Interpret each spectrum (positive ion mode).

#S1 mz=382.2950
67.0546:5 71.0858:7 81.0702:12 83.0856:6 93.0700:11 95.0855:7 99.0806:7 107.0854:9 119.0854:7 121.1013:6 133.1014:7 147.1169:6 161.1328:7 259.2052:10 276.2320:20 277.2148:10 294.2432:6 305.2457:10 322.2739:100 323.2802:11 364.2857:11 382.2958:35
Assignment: Composition C22H40NO4+; not identified further. Elutes at 5.1 min.
Fragment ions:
  67.0546 C5H7+
  71.0858 C5H11+
  81.0702 C6H9+
  83.0856 C6H11+
  93.0700 C7H9+
  95.0855 C7H11+
  99.0806 C6H11O+
  107.0854 C8H11+
  119.0854 C9H11+
  121.1013 C9H13+
  133.1014 C10H13+
  147.1169 C11H15+
  161.1328 C12H17+
  276.2320 C18H30NO+
  294.2432 C18H32NO2+ (C4H8O2 lost)
  322.2739 C20H36NO2+ (C2H4O2 lost)
  364.2857 C22H38NO3+ (H2O lost)
  382.2958 C22H40NO4+ (precursor)

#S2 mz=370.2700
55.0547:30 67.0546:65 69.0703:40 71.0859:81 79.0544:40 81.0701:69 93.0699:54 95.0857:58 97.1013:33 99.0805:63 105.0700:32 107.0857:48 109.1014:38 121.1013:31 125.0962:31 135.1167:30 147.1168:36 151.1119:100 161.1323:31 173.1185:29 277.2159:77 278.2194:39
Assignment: Formula C19H35N3O4 ([M+H]+), rings plus double bonds: 4. No structure assigned. Elutes at 5.1 min.
Fragment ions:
  55.0547 C4H7+
  67.0546 C5H7+
  69.0703 C5H9+
  71.0859 C5H11+
  79.0544 C6H7+
  81.0701 C6H9+
  93.0699 C7H9+
  95.0857 C7H11+
  97.1013 C7H13+
  99.0805 C6H11O+
  105.0700 C8H9+
  107.0857 C8H11+
  109.1014 C8H13+
  121.1013 C9H13+
  125.0962 C8H13O+
  135.1167 C10H15+
  147.1168 C11H15+
  151.1119 C10H15O+
  161.1323 C12H17+
  277.2159 C18H29O2+ (CH7N3O2 lost)

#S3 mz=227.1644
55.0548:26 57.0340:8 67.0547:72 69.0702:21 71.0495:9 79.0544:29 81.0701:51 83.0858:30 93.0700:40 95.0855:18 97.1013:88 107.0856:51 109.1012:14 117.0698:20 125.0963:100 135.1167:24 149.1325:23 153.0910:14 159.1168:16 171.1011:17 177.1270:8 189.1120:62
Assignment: Composition C13H23O3+; not identified further. Elutes at 5.1 min.
Fragment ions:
  55.0548 C4H7+
  57.0340 C3H5O+
  67.0547 C5H7+
  69.0702 C5H9+
  71.0495 C4H7O+
  79.0544 C6H7+
  81.0701 C6H9+
  83.0858 C6H11+
  93.0700 C7H9+
  95.0855 C7H11+
  97.1013 C7H13+
  107.0856 C8H11+
  109.1012 C8H13+
  117.0698 C9H9+
  125.0963 C8H13O+
  135.1167 C10H15+ (C3H8O3 lost)
  149.1325 C11H17+ (C2H6O3 lost)
  153.0910 C9H13O2+ (C4H10O lost)
  159.1168 C12H15+ (CH8O3 lost)
  171.1011 C9H15O3+ (C4H8 lost)
  177.1270 C12H17O+ (CH6O2 lost)

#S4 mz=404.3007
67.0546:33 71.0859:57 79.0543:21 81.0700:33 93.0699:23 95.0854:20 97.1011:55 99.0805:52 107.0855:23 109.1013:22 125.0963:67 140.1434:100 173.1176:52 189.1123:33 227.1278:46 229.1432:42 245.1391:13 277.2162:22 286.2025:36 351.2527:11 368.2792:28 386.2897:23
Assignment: Best ion formula, uncertain: C21H42NO6+. Elutes at 5.1 min.
Fragment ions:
  67.0546 C5H7+
  71.0859 C5H11+
  79.0543 C6H7+
  81.0700 C6H9+
  93.0699 C7H9+
  95.0854 C7H11+
  97.1011 C7H13+
  99.0805 C6H11O+
  107.0855 C8H11+
  109.1013 C8H13+
  125.0963 C8H13O+
  140.1434 C9H18N+
  173.1176 C9H17O3+
  189.1123 C9H17O4+
  229.1432 C12H21O4+
  245.1391 C12H21O5+
  277.2162 C18H29O2+
  286.2025 C15H28NO4+
  351.2527 C21H35O4+ (2 H2O + NH3 lost)
  368.2792 C21H38NO4+ (2 H2O lost)
  386.2897 C21H40NO5+ (H2O lost)

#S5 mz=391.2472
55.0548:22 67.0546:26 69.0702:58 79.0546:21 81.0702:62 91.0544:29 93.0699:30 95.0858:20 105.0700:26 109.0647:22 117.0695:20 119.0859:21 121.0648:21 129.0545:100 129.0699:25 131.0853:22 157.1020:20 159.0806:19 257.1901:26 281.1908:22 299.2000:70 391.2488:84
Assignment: Composition C23H35O5+; not identified further. Elutes at 5.2 min.
Fragment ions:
  55.0548 C4H7+
  67.0546 C5H7+
  69.0702 C5H9+
  79.0546 C6H7+
  81.0702 C6H9+
  91.0544 C7H7+
  93.0699 C7H9+
  95.0858 C7H11+
  105.0700 C8H9+
  109.0647 C7H9O+
  117.0695 C9H9+
  119.0859 C9H11+
  121.0648 C8H9O+
  129.0545 C6H9O3+
  129.0699 C10H9+
  131.0853 C10H11+
  157.1020 C12H13+
  159.0806 C11H11O+
  257.1901 C18H25O+
  281.1908 C20H25O+
  299.2000 C20H27O2+ (C3H8O3 lost)
  391.2488 C23H35O5+ (precursor)
Chance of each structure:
  CCCCCC(O)C=CC1=C(CC=CCCCC(=O)OC(CO)CO)C(=O)CC1 as [M+H-H2O]+ 8%
  CCCCCC(O)C=CC1C2CC(OO2)C1CC=CCCCC(=O)OCC(O)CO as [M+H-2H2O]+ 6%
  2-glyceryl-prostaglandin E2, CCCCCC(O)C=CC1C(O)CC(=O)C1CC=CCCCC(=O)OC(CO)CO as [M+H-2H2O]+ 3%
  other 83%

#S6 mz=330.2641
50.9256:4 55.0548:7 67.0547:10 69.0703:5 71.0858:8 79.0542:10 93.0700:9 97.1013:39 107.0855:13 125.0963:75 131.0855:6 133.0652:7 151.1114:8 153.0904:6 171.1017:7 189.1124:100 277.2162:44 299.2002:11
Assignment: Ion C18H36NO4+, likely [M+NH4]+ of C18H32O4; structure open. Elutes at 5.3 min.
Fragment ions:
  55.0548 C4H7+
  67.0547 C5H7+
  69.0703 C5H9+
  71.0858 C5H11+
  79.0542 C6H7+
  93.0700 C7H9+
  97.1013 C7H13+
  107.0855 C8H11+
  125.0963 C8H13O+
  131.0855 C10H11+
  133.0652 C9H9O+
  151.1114 C10H15O+
  153.0904 C9H13O2+
  171.1017 C9H15O3+
  189.1124 C9H17O4+
  277.2162 C18H29O2+ (2 H2O + NH3 lost)
Chance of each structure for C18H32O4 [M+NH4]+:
  9-[(Z)-non-2-enoxy]-9-oxononanoic acid, CCCCCCC=CCOC(=O)CCCCCCCC(=O)O 49%
  other 51%

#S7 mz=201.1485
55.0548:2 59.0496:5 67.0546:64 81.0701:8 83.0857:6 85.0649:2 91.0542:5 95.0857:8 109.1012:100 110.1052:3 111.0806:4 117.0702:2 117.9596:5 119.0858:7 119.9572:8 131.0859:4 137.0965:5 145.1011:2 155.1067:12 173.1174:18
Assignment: Ion C11H21O3+, likely [M+H]+ of C11H20O3; structure open. Elutes at 5.4 min.
Fragment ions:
  59.0496 C3H7O+
  67.0546 C5H7+
  81.0701 C6H9+
  83.0857 C6H11+
  91.0542 C7H7+
  95.0857 C7H11+
  109.1012 C8H13+ (C3H8O3 lost)
  111.0806 C7H11O+ (C4H10O2 lost)
  119.0858 C9H11+ (C2H10O3 lost)
  131.0859 C10H11+ (CH10O3 lost)
  137.0965 C9H13O+ (C2H8O2 lost)
  155.1067 C9H15O2+ (C2H6O lost)
  173.1174 C9H17O3+ (C2H4 lost)
Chance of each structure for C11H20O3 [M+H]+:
  Ethyl 9-oxononanoate, CCOC(=O)CCCCCCCC=O 20%
  other 80%

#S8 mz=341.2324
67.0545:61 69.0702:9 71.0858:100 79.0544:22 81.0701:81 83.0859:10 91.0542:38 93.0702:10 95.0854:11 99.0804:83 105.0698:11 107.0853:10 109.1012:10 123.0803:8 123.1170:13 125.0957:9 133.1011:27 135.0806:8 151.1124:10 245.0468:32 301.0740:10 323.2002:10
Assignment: Composition C19H33O5+; not identified further. This ion alone may not settle the call. Elutes at 5.4 min.
Fragment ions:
  67.0545 C5H7+
  69.0702 C5H9+
  71.0858 C5H11+
  79.0544 C6H7+
  81.0701 C6H9+
  83.0859 C6H11+
  91.0542 C7H7+
  93.0702 C7H9+
  95.0854 C7H11+
  99.0804 C6H11O+
  105.0698 C8H9+
  107.0853 C8H11+
  109.1012 C8H13+
  123.0803 C8H11O+
  123.1170 C9H15+
  125.0957 C8H13O+
  133.1011 C10H13+
  135.0806 C9H11O+
  151.1124 C10H15O+

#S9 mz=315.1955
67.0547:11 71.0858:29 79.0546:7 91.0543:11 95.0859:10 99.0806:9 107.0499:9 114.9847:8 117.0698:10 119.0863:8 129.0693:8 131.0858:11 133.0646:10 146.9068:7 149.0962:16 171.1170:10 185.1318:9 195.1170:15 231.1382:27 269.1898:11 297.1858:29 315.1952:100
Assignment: Composition C20H27O3+; not identified further. Elutes at 5.5 min.
Fragment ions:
  67.0547 C5H7+
  71.0858 C5H11+
  79.0546 C6H7+
  91.0543 C7H7+
  95.0859 C7H11+
  99.0806 C6H11O+
  107.0499 C7H7O+
  117.0698 C9H9+
  119.0863 C9H11+
  129.0693 C10H9+
  131.0858 C10H11+
  133.0646 C9H9O+
  149.0962 C10H13O+
  171.1170 C13H15+
  185.1318 C14H17+
  195.1170 C15H15+
  231.1382 C15H19O2+ (C5H8O lost)
  269.1898 C19H25O+ (CH2O2 lost)
  297.1858 C20H25O2+ (H2O lost)
  315.1952 C20H27O3+ (precursor)

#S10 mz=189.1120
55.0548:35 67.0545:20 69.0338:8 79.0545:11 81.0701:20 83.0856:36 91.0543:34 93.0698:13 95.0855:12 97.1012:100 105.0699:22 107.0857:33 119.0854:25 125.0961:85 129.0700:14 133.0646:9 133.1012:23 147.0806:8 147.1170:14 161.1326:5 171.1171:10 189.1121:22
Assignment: Ion C9H17O4+, likely [M+H]+ of C9H16O4; structure open. Elutes at 5.6 min.
Fragment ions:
  55.0548 C4H7+
  67.0545 C5H7+
  69.0338 C4H5O+
  79.0545 C6H7+
  81.0701 C6H9+
  83.0856 C6H11+
  91.0543 C7H7+ (C2H10O4 lost)
  93.0698 C7H9+ (C2H8O4 lost)
  95.0855 C7H11+ (C2H6O4 lost)
  97.1012 C7H13+ (C2H4O4 lost)
  105.0699 C8H9+ (CH8O4 lost)
  107.0857 C8H11+ (CH6O4 lost)
  125.0961 C8H13O+ (CH2O2 + H2O lost)
  189.1121 C9H17O4+ (precursor)
Chance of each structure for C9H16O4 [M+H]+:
  Azelaic acid, O=C(O)CCCCCCCC(=O)O 48%
  3-ethylheptanedioic acid, CCC(CCCC(=O)O)CC(=O)O 3%
  3,4-dimethylheptanedioic acid, CC(CCC(=O)O)C(C)CC(=O)O 3%
  other 46%

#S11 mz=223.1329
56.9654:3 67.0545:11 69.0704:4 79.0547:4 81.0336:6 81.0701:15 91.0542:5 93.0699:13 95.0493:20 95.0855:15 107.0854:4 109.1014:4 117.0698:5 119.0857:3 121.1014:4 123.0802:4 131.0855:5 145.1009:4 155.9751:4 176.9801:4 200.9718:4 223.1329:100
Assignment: Composition C13H19O3+; not identified further. Elutes at 5.7 min.
Fragment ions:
  67.0545 C5H7+
  69.0704 C5H9+
  79.0547 C6H7+
  81.0336 C5H5O+
  81.0701 C6H9+
  91.0542 C7H7+
  93.0699 C7H9+
  95.0493 C6H7O+
  95.0855 C7H11+
  107.0854 C8H11+
  109.1014 C8H13+
  117.0698 C9H9+
  119.0857 C9H11+
  121.1014 C9H13+
  123.0802 C8H11O+
  131.0855 C10H11+ (C3H8O3 lost)
  145.1009 C11H13+ (C2H6O3 lost)
  223.1329 C13H19O3+ (precursor)

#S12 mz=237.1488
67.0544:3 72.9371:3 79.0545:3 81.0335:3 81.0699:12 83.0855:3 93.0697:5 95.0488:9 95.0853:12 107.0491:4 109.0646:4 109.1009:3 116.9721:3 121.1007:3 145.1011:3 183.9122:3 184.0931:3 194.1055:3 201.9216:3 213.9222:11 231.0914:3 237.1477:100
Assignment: Composition C14H21O3+; not identified further. Elutes at 5.7 min.
Fragment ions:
  67.0544 C5H7+
  79.0545 C6H7+
  81.0335 C5H5O+
  81.0699 C6H9+
  83.0855 C6H11+
  93.0697 C7H9+
  95.0488 C6H7O+
  95.0853 C7H11+
  107.0491 C7H7O+
  109.0646 C7H9O+
  109.1009 C8H13+
  121.1007 C9H13+
  145.1011 C11H13+ (C3H8O3 lost)
  237.1477 C14H21O3+ (precursor)

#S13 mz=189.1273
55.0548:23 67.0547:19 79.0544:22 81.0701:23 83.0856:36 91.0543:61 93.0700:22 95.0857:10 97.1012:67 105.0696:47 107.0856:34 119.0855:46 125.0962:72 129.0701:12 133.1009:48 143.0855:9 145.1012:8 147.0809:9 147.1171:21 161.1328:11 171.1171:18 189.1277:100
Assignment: Composition C13H17O+; not identified further. Elutes at 5.7 min.
Fragment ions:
  55.0548 C4H7+
  67.0547 C5H7+
  79.0544 C6H7+
  81.0701 C6H9+
  83.0856 C6H11+
  91.0543 C7H7+ (C6H10O lost)
  93.0700 C7H9+ (C6H8O lost)
  95.0857 C7H11+ (C6H6O lost)
  97.1012 C7H13+ (C6H4O lost)
  105.0696 C8H9+ (C5H8O lost)
  107.0856 C8H11+ (C5H6O lost)
  119.0855 C9H11+ (C4H6O lost)
  125.0962 C8H13O+ (C5H4 lost)
  129.0701 C10H9+ (C3H8O lost)
  133.1009 C10H13+ (C3H4O lost)
  143.0855 C11H11+ (C2H6O lost)
  145.1012 C11H13+ (C2H4O lost)
  147.0809 C10H11O+ (C3H6 lost)
  147.1171 C11H15+ (C2H2O lost)
  161.1328 C12H17+ (CO lost)
  171.1171 C13H15+ (H2O lost)
  189.1277 C13H17O+ (precursor)

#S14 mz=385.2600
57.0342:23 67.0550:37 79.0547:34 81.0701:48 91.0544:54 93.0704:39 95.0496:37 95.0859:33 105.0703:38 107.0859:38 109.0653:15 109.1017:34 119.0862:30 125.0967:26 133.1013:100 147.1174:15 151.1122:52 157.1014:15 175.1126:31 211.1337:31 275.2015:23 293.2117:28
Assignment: Composition C21H37O6+; not identified further. Elutes at 5.9 min.
Fragment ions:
  57.0342 C3H5O+
  67.0550 C5H7+
  79.0547 C6H7+
  81.0701 C6H9+
  91.0544 C7H7+
  93.0704 C7H9+
  95.0496 C6H7O+
  95.0859 C7H11+
  105.0703 C8H9+
  107.0859 C8H11+
  109.0653 C7H9O+
  109.1017 C8H13+
  119.0862 C9H11+
  125.0967 C8H13O+
  133.1013 C10H13+
  147.1174 C11H15+
  151.1122 C10H15O+
  157.1014 C12H13+
  175.1126 C12H15O+
  211.1337 C12H19O3+
  275.2015 C18H27O2+
  293.2117 C18H29O3+ (C3H8O3 lost)

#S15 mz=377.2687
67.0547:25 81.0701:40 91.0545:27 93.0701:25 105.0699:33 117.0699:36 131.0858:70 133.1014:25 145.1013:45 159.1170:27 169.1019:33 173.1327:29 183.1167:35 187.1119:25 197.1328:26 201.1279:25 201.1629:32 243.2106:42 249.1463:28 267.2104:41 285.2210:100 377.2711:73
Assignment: Composition C23H37O4+; not identified further. Elutes at 5.9 min.
Fragment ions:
  67.0547 C5H7+
  81.0701 C6H9+
  91.0545 C7H7+
  93.0701 C7H9+
  105.0699 C8H9+
  117.0699 C9H9+
  131.0858 C10H11+
  133.1014 C10H13+
  145.1013 C11H13+
  159.1170 C12H15+
  169.1019 C13H13+
  173.1327 C13H17+
  183.1167 C14H15+
  187.1119 C13H15O+
  197.1328 C15H17+
  201.1279 C14H17O+
  201.1629 C15H21+
  243.2106 C18H27+
  267.2104 C20H27+
  285.2210 C20H29O+ (C3H8O3 lost)
  377.2711 C23H37O4+ (precursor)

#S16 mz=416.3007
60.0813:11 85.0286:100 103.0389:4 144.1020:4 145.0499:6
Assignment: [M+H]+ of CAR 15:1;O2, C22H41NO6 (rule-based lipid annotation). Only the carbons, unsaturation and extra oxygens of the chain are known. Elutes at 5.9 min.
Fragment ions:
  60.0813 C3H10N+
  85.0286 C4H5O2+
  145.0499 C6H9O4+

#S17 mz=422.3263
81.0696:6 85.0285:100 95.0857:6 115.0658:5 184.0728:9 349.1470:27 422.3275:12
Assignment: Composition C25H44NO4+; not identified further. Elutes at 6.3 min.
Fragment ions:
  81.0696 C6H9+
  85.0285 C4H5O2+
  95.0857 C7H11+
  422.3275 C25H44NO4+ (precursor)

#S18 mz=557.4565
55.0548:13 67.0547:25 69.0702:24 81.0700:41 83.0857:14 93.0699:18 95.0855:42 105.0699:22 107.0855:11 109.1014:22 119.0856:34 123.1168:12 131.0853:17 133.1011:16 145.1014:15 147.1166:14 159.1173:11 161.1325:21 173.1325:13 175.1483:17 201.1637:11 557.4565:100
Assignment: Composition C36H61O4+; not identified further. Likely class: Fatty Acyls. Elutes at 6.3 min.
Fragment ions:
  55.0548 C4H7+
  67.0547 C5H7+
  69.0702 C5H9+
  81.0700 C6H9+
  83.0857 C6H11+
  93.0699 C7H9+
  95.0855 C7H11+
  105.0699 C8H9+
  107.0855 C8H11+
  109.1014 C8H13+
  119.0856 C9H11+
  123.1168 C9H15+
  131.0853 C10H11+
  133.1011 C10H13+
  145.1014 C11H13+
  147.1166 C11H15+
  159.1173 C12H15+
  161.1325 C12H17+
  173.1325 C13H17+
  175.1483 C13H19+
  201.1637 C15H21+
  557.4565 C36H61O4+ (precursor)

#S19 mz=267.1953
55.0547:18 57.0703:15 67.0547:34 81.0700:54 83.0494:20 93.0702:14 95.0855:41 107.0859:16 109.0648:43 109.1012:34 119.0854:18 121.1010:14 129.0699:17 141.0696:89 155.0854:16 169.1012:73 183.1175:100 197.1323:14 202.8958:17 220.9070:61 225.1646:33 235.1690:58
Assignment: Composition C16H27O3+; not identified further. Elutes at 6.4 min.
Fragment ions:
  55.0547 C4H7+
  57.0703 C4H9+
  67.0547 C5H7+
  81.0700 C6H9+
  83.0494 C5H7O+
  93.0702 C7H9+
  95.0855 C7H11+
  107.0859 C8H11+
  109.0648 C7H9O+
  109.1012 C8H13+
  119.0854 C9H11+
  121.1010 C9H13+
  129.0699 C10H9+
  141.0696 C11H9+
  169.1012 C13H13+ (C3H14O3 lost)
  183.1175 C14H15+ (C2H12O3 lost)
  197.1323 C15H17+ (CH10O3 lost)
  235.1690 C15H23O2+ (CH4O lost)

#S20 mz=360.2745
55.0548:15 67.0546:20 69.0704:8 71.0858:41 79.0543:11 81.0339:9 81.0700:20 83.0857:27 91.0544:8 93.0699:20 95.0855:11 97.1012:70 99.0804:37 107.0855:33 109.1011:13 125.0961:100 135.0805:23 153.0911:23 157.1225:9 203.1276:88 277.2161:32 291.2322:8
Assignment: Best ion formula, uncertain: C19H38NO5+. Elutes at 6.6 min.
Fragment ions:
  55.0548 C4H7+
  67.0546 C5H7+
  69.0704 C5H9+
  71.0858 C5H11+
  79.0543 C6H7+
  81.0339 C5H5O+
  81.0700 C6H9+
  83.0857 C6H11+
  91.0544 C7H7+
  93.0699 C7H9+
  95.0855 C7H11+
  97.1012 C7H13+
  99.0804 C6H11O+
  107.0855 C8H11+
  109.1011 C8H13+
  125.0961 C8H13O+
  135.0805 C9H11O+
  153.0911 C9H13O2+
  157.1225 C9H17O2+
  203.1276 C10H19O4+
  277.2161 C18H29O2+ (CH9NO3 lost)

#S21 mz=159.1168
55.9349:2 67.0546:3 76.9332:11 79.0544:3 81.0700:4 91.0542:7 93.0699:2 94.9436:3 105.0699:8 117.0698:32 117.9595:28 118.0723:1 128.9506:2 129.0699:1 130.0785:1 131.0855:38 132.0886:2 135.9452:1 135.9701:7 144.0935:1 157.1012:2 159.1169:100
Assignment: Composition C12H15+; not identified further. Elutes at 6.7 min.
Fragment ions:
  67.0546 C5H7+ (C7H8 lost)
  79.0544 C6H7+ (C6H8 lost)
  81.0700 C6H9+ (C6H6 lost)
  91.0542 C7H7+ (C5H8 lost)
  93.0699 C7H9+ (C5H6 lost)
  105.0699 C8H9+ (C4H6 lost)
  117.0698 C9H9+ (C3H6 lost)
  131.0855 C10H11+ (C2H4 lost)
  159.1169 C12H15+ (precursor)

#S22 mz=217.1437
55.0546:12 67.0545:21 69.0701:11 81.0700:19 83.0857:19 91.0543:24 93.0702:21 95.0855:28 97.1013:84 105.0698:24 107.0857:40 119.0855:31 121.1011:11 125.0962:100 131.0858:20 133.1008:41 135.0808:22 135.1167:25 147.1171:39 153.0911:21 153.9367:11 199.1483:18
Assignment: Ion C11H21O4+, likely [M+H]+ of C11H20O4; structure open. Elutes at 6.7 min.
Fragment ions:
  55.0546 C4H7+
  67.0545 C5H7+
  69.0701 C5H9+
  81.0700 C6H9+
  83.0857 C6H11+
  91.0543 C7H7+
  93.0702 C7H9+
  95.0855 C7H11+
  97.1013 C7H13+
  105.0698 C8H9+
  107.0857 C8H11+
  119.0855 C9H11+ (C2H10O4 lost)
  121.1011 C9H13+ (C2H8O4 lost)
  125.0962 C8H13O+ (C3H8O3 lost)
  131.0858 C10H11+ (CH10O4 lost)
  133.1008 C10H13+ (CH8O4 lost)
  135.0808 C9H11O+ (C2H10O3 lost)
  135.1167 C10H15+ (CH6O4 lost)
  153.0911 C9H13O2+ (C2H8O2 lost)
Chance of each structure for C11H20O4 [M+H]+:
  azelaic acid monoethyl ester, CCOC(=O)CCCCCCCC(=O)O 20%
  Dimethyl azelate, COC(=O)CCCCCCCC(=O)OC 8%
  Undecanedioic acid, O=C(O)CCCCCCCCCC(=O)O 3%
  other 69%

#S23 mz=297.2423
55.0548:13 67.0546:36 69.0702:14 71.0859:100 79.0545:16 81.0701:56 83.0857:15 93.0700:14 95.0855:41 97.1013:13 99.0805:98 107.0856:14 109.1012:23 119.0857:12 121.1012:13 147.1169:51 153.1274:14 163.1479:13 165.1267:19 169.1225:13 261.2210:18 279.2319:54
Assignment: Composition C18H33O3+; not identified further. Elutes at 6.8 min.
Fragment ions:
  55.0548 C4H7+
  67.0546 C5H7+
  69.0702 C5H9+
  71.0859 C5H11+
  79.0545 C6H7+
  81.0701 C6H9+
  83.0857 C6H11+
  93.0700 C7H9+
  95.0855 C7H11+
  97.1013 C7H13+
  99.0805 C6H11O+
  107.0856 C8H11+
  109.1012 C8H13+
  119.0857 C9H11+
  121.1012 C9H13+
  147.1169 C11H15+
  153.1274 C10H17O+
  163.1479 C12H19+
  165.1267 C11H17O+
  169.1225 C10H17O2+
  261.2210 C18H29O+ (2 H2O lost)
  279.2319 C18H31O2+ (H2O lost)

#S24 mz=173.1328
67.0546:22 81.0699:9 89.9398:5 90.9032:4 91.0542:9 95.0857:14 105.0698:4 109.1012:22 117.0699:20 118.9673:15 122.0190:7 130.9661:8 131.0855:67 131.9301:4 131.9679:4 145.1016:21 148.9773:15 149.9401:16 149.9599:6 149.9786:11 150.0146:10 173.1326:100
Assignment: Composition C13H17+; not identified further. Elutes at 6.8 min.
Fragment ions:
  67.0546 C5H7+
  81.0699 C6H9+ (C7H8 lost)
  91.0542 C7H7+ (C6H10 lost)
  95.0857 C7H11+ (C6H6 lost)
  105.0698 C8H9+ (C5H8 lost)
  109.1012 C8H13+ (C5H4 lost)
  117.0699 C9H9+ (C4H8 lost)
  131.0855 C10H11+ (C3H6 lost)
  145.1016 C11H13+ (C2H4 lost)
  173.1326 C13H17+ (precursor)
Chance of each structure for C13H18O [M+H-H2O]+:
  1,4,4-trimethyl-2,3-dihydronaphthalen-1-ol, CC1(C)CCC(C)(O)c2ccccc21 5%
  2-(5,6,7,8-tetrahydronaphthalen-2-yl)propan-2-ol, CC(C)(O)c1ccc2c(c1)CCCC2 5%
  4-(4-propan-2-ylphenyl)but-3-en-2-ol, CC(O)C=Cc1ccc(C(C)C)cc1 5%
  2,2,3,3-tetramethyl-1H-inden-1-ol, CC1(C)c2ccccc2C(O)C1(C)C 4%
  other 81%

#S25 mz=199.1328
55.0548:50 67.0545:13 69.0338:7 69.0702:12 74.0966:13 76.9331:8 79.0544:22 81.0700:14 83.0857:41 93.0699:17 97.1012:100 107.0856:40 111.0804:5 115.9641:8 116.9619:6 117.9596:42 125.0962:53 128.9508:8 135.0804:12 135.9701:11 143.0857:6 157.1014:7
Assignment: Composition C11H19O3+; not identified further. Elutes at 6.8 min.
Fragment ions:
  55.0548 C4H7+
  67.0545 C5H7+
  69.0338 C4H5O+
  69.0702 C5H9+
  79.0544 C6H7+
  81.0700 C6H9+
  83.0857 C6H11+
  93.0699 C7H9+
  97.1012 C7H13+
  107.0856 C8H11+ (C3H8O3 lost)
  111.0804 C7H11O+ (C4H8O2 lost)
  125.0962 C8H13O+ (C3H6O2 lost)
  135.0804 C9H11O+ (C2H8O2 lost)
Chance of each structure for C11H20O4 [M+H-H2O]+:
  azelaic acid monoethyl ester, CCOC(=O)CCCCCCCC(=O)O 28%
  other 72%

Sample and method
Organism or sample type: Mus musculus
MS platform: Q Exactive
Sex: female
Material: kidney
Extract: methanol-water (1:1)
Method: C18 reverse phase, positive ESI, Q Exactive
Project: ABX 3D Mouse Plates 17-21
